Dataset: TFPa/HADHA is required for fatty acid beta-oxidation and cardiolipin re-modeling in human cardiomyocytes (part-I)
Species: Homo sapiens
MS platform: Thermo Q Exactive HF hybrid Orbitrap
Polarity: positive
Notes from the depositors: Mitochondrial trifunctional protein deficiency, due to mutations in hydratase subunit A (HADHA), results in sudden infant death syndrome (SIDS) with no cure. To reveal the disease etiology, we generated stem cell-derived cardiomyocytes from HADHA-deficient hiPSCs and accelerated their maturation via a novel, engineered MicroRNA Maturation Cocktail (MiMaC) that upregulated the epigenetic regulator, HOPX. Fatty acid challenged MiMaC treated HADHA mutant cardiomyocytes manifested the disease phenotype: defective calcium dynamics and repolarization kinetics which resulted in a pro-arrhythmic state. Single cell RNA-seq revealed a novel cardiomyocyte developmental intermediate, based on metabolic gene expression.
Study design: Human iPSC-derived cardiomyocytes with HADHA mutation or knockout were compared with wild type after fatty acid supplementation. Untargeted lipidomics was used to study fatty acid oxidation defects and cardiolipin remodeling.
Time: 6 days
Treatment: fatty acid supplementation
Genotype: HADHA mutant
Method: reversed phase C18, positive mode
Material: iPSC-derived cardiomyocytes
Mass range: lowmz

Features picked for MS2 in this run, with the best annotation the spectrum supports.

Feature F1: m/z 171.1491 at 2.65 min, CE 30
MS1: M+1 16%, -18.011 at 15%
VS (above 50% of base peak): 89.0709 [C3H9N2O+ (loss of C6H10)]; 171.1490 [C9H19N2O+ (precursor)] | S (20-50%): 72.0444 [C3H6NO+ (loss of C6H13N)] | M (5-20%): 83.0854 [C6H11+ (loss of C3H8N2O)] | W (below 5%): 76.0431
Result: Ion C9H19N2O+, likely [M+H]+ of C9H18N2O; structure open.
Possible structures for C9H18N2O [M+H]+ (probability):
3-Cyclohexyl-1,1-dimethylurea, CN(C)C(=O)NC1CCCCC1, p=0.23
something else, p=0.77

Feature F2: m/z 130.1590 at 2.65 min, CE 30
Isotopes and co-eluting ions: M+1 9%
VS (above 50% of base peak): 88.1121 [C5H14N+ (loss of C3H6)]; 130.1590 [C8H20N+ (precursor)] | M (5-20%): 74.0964 [C4H12N+ (loss of C4H8)] | W (below 5%): 86.0963
Result: Ion formula C8H20N+; adduct and structure open. Likely class: Organonitrogen compounds.

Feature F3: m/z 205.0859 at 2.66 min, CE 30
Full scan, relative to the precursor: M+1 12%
VS (above 50% of base peak): 149.0233 [C8H5O3+ (loss of C4H8)]
Result: Ion formula C12H13O3+; adduct and structure open.

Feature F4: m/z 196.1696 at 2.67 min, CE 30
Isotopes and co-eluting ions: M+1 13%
VS (above 50% of base peak): 196.1696 [C12H22NO+ (precursor)] | W (below 5%): 81.0697 [C6H9+]; 84.0443 [C4H6NO+]; 95.0854 [C7H11+]
Result: Ion formula C12H22NO+; adduct and structure open.

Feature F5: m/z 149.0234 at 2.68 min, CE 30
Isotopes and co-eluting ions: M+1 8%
VS (above 50% of base peak): 149.0233 [C8H5O3+ (precursor)] | S (20-50%): 121.0286 [C7H5O2+ (loss of CO)] | W (below 5%): 93.0336 [C6H5O+ (loss of C2O2)]; 111.0442; 121.0393
Result: Ion formula C8H5O3+; adduct and structure open.

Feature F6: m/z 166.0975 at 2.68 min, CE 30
VS (above 50% of base peak): 124.0869 [C6H10N3+ (loss of C2H2O)] | S (20-50%): 166.0977 [C8H12N3O+ (precursor)] | M (5-20%): 80.9479; 125.0709 [C6H9N2O+ (loss of C2H3N)]
Result: Ion C8H12N3O+, likely [M+H]+ of C8H11N3O; structure open. Likely class: Organonitrogen compounds.

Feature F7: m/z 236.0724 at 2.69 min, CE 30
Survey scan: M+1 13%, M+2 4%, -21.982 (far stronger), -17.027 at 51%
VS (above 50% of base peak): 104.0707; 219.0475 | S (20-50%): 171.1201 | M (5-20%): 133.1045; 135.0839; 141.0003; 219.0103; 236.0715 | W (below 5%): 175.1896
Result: No confident match or formula.

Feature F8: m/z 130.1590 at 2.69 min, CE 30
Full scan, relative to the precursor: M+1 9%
VS (above 50% of base peak): 130.1590 [C8H20N+ (precursor)] | S (20-50%): 88.1121 [C5H14N+ (loss of C3H6)] | M (5-20%): 74.0965 [C4H12N+ (loss of C4H8)]
Result: Ion formula C8H20N+; adduct and structure open.

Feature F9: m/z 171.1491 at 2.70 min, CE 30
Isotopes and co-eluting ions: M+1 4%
VS (above 50% of base peak): 89.0709 [C3H9N2O+ (loss of C6H10)]; 171.1491 [C9H19N2O+ (precursor)] | S (20-50%): 72.0444 [C3H6NO+ (loss of C6H13N)] | M (5-20%): 83.0854 [C6H11+ (loss of C3H8N2O)]
Result: Ion C9H19N2O+, likely [M+H]+ of C9H18N2O; structure open.
Possible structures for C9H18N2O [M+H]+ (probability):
3-Cyclohexyl-1,1-dimethylurea, CN(C)C(=O)NC1CCCCC1, p=0.23
something else, p=0.77

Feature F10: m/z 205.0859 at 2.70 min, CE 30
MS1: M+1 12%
VS (above 50% of base peak): 149.0233 [C8H5O3+ (loss of C4H8)]
Result: Ion formula C12H13O3+; adduct and structure open.

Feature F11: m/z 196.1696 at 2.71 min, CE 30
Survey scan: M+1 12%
VS (above 50% of base peak): 196.1696 [C12H22NO+ (precursor)] | W (below 5%): 81.0697 [C6H9+]; 84.0443 [C4H6NO+]; 95.0856 [C7H11+]
Result: Ion formula C12H22NO+; adduct and structure open.

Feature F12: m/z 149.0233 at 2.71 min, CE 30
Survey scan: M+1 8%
VS (above 50% of base peak): 149.0233 [C8H5O3+ (precursor)] | S (20-50%): 121.0286 [C7H5O2+ (loss of CO)] | W (below 5%): 93.0334 [C6H5O+ (loss of C2O2)]; 111.0439; 121.0394
Result: Ion formula C8H5O3+; adduct and structure open.

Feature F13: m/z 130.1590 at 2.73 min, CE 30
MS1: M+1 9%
VS (above 50% of base peak): 130.1590 [C8H20N+ (precursor)] | S (20-50%): 88.1121 [C5H14N+ (loss of C3H6)] | M (5-20%): 74.0964 [C4H12N+ (loss of C4H8)] | W (below 5%): 86.0966
Result: Ion formula C8H20N+; adduct and structure open. Likely class: Organonitrogen compounds.

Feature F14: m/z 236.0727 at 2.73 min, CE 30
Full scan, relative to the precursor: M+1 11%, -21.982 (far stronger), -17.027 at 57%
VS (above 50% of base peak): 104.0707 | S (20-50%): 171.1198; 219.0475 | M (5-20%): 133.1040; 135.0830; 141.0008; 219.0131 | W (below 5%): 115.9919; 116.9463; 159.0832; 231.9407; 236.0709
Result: Not annotated.

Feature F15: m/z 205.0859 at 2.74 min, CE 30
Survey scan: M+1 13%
VS (above 50% of base peak): 149.0233 [C8H5O3+ (loss of C4H8)]
Result: Ion formula C12H13O3+; adduct and structure open.

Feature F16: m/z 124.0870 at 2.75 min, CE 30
VS (above 50% of base peak): 124.0869 [C6H10N3+ (precursor)] | M (5-20%): 83.0604 [C4H7N2+ (loss of C2H3N)] | W (below 5%): 95.1174; 107.0600 [C6H7N2+ (loss of NH3)]
Result: Ion formula C6H10N3+; adduct and structure open.

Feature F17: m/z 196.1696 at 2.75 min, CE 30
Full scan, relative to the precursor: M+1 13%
VS (above 50% of base peak): 196.1695 [C12H22NO+ (precursor)] | W (below 5%): 81.0698 [C6H9+]; 84.0443 [C4H6NO+]; 95.0853 [C7H11+]
Result: Ion formula C12H22NO+; adduct and structure open.

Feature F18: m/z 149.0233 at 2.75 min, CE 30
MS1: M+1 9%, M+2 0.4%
VS (above 50% of base peak): 149.0233 [C8H5O3+ (precursor)] | S (20-50%): 121.0283 [C7H5O2+ (loss of CO)] | M (5-20%): 121.0394 | W (below 5%): 93.0334 [C6H5O+ (loss of C2O2)]; 111.0439
Result: Ion formula C8H5O3+; adduct and structure open.
